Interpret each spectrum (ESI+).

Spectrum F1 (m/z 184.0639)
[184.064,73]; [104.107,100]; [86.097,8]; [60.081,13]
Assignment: Ion formula C5H14NO4S+; adduct and structure open. Likely class: Organic sulfuric acids and derivatives. Estimated probability 1.00. Retention time: 1.4 min.
Peak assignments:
- 184.064 C5H14NO4S+ precursor
- 104.107 C5H14NO+ (SO3 lost)
- 86.097 C5H12N+ (H2O4S lost)
- 60.081 C3H10N+

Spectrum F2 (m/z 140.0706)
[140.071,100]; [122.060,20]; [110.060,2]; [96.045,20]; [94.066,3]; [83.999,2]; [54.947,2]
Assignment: C7H10NO2+; most likely C7H9NO2 as [M+H]+. No structure assigned. Estimated probability 0.99. Retention time: 1.5 min.
Peak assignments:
- 140.071 C7H10NO2+ precursor
- 122.060 C7H8NO+ (H2O lost)
- 110.060 C6H8NO+ (CH2O lost)
- 96.045 C5H6NO+ (C2H4O lost)
- 94.066 C6H8N+ (CH2O2 lost)

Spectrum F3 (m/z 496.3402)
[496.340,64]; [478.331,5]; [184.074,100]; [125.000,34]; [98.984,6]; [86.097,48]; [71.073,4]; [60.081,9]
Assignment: Ion formula C24H51NO7P+; adduct and structure open. Likely class: Glycerophospholipids. Estimated probability 1.00. Retention time: 18.0 min.
Peak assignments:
- 496.340 C24H51NO7P+ precursor
- 478.331 C24H49NO6P+ (H2O lost)
- 184.074 C5H15NO4P+
- 125.000 C2H6O4P+
- 98.984 H4O4P+
- 86.097 C5H12N+
- 60.081 C3H10N+

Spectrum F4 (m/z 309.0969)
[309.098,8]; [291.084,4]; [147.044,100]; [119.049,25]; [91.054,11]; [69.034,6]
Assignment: Ion formula C15H17O7+; adduct and structure open. Likely class: Cinnamic acids and derivatives. Estimated probability 1.00. Retention time: 15.3 min.
Peak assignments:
- 309.098 C15H17O7+ precursor
- 147.044 C9H7O2+
- 119.049 C8H7O+
- 91.054 C7H7+
- 69.034 C4H5O+

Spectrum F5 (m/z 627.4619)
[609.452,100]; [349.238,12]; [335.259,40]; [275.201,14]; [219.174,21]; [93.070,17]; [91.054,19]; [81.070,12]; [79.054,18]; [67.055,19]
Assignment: Ion formula probably C39H63O6+. Estimated probability 0.67. Retention time: 20.9 min.
Peak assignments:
- 609.452 C39H61O5+ (H2O lost)
- 349.238 C21H33O4+
- 335.259 C21H35O3+
- 275.201 C18H27O2+
- 219.174 C15H23O+
- 93.070 C7H9+
- 91.054 C7H7+
- 81.070 C6H9+
- 79.054 C6H7+
- 67.055 C5H7+

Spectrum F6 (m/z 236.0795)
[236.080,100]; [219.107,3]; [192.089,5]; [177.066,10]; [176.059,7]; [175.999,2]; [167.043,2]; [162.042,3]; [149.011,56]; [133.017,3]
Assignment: Ion formula C9H15KN3O2+; adduct and structure open. This ion alone may not settle the call. Estimated probability 0.91. Retention time: 1.2 min.
Peak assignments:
- 236.080 C9H15KN3O2+ precursor
- 192.089 C8H15KN3+ (CO2 lost)
- 176.059 C7H11KN3+ (C2H4O2 lost)
- 162.042 C6H9KN3+ (C3H6O2 lost)
- 149.011 C5H6KN2O+ (C4H9NO lost)
- 133.017 C5H6KN2+

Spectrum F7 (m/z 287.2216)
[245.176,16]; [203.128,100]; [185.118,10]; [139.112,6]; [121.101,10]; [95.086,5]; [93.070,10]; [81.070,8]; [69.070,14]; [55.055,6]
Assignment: C16H31O4+; most likely C16H30O4 as [M+H]+. No structure assigned. Estimated probability 0.98. Retention time: 19.1 min.
Ranked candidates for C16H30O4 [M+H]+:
- Diisopropyl sebacate, CC(C)OC(=O)CCCCCCCCC(=O)OC(C)C, p=0.30
- not listed, p=0.70
Peak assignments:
- 245.176 C13H25O4+ (C3H6 lost)
- 203.128 C10H19O4+ (C6H12 lost)
- 185.118 C10H17O3+
- 139.112 C9H15O+
- 121.101 C9H13+
- 95.086 C7H11+
- 93.070 C7H9+
- 81.070 C6H9+
- 69.070 C5H9+
- 55.055 C4H7+

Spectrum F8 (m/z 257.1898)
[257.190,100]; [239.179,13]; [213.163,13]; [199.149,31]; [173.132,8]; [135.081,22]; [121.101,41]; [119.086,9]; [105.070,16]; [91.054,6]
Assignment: Ion formula C18H25O+; adduct and structure open. Estimated probability 1.00. Retention time: 19.1 min.
Peak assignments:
- 257.190 C18H25O+ precursor
- 239.179 C18H23+ (H2O lost)
- 213.163 C16H21+ (C2H4O lost)
- 199.149 C15H19+ (C3H6O lost)
- 173.132 C13H17+ (C5H8O lost)
- 135.081 C9H11O+
- 121.101 C9H13+
- 119.086 C9H11+
- 105.070 C8H9+
- 91.054 C7H7+

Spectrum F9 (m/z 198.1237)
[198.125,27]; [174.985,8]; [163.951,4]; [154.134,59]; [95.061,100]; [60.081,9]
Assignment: Ion formula C9H16N3O2+; adduct and structure open. Estimated probability 0.98. Retention time: 1.2 min.
Ranked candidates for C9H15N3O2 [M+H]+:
- Hercynine, C[N+](C)(C)C(Cc1cnc[nH]1)C(=O)[O-], p=0.36
- CC(CC(=O)O)NCCc1c[nH]cn1, p=0.03
- not listed, p=0.61
Peak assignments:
- 198.125 C9H16N3O2+ precursor
- 154.134 C8H16N3+ (CO2 lost)
- 95.061 C5H7N2+
- 60.081 C3H10N+

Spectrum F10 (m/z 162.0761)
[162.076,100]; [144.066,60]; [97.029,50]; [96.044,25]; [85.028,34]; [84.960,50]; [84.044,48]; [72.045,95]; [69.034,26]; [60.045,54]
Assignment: Ion formula C6H12NO4+; adduct and structure open. Estimated probability 1.00. Retention time: 1.2 min.
Peak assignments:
- 162.076 C6H12NO4+ precursor
- 144.066 C6H10NO3+ (H2O lost)
- 97.029 C5H5O2+ (CH7NO2 lost)
- 96.044 C5H6NO+ (CH6O3 lost)
- 85.028 C4H5O2+ (C2H7NO2 lost)
- 84.044 C4H6NO+ (C2H6O3 lost)
- 72.045 C3H6NO+ (C3H6O3 lost)
- 69.034 C4H5O+ (C2H7NO3 lost)
- 60.045 C2H6NO+

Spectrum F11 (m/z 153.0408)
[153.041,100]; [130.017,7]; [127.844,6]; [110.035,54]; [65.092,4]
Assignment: C5H5N4O2+; most likely C5H4N4O2 as [M+H]+. No structure assigned. Estimated probability 0.98. Retention time: 2.9 min.
Ranked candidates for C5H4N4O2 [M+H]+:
- Oxypurinol, O=c1nc2[nH][nH]cc-2c(=O)[nH]1, p=0.32
- not listed, p=0.68
Peak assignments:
- 153.041 C5H5N4O2+ precursor
- 110.035 C4H4N3O+ (HNCO lost)

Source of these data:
Source: Camellia sinensis
MS platform: Thermo Q-Exactive Focus
Time: 1 years storage
Material: dark tea leaves
Factory: Hunan Baishaxi Tea Factory Co. Ltd
Treatment: Fuzhuan brick tea
Dataset: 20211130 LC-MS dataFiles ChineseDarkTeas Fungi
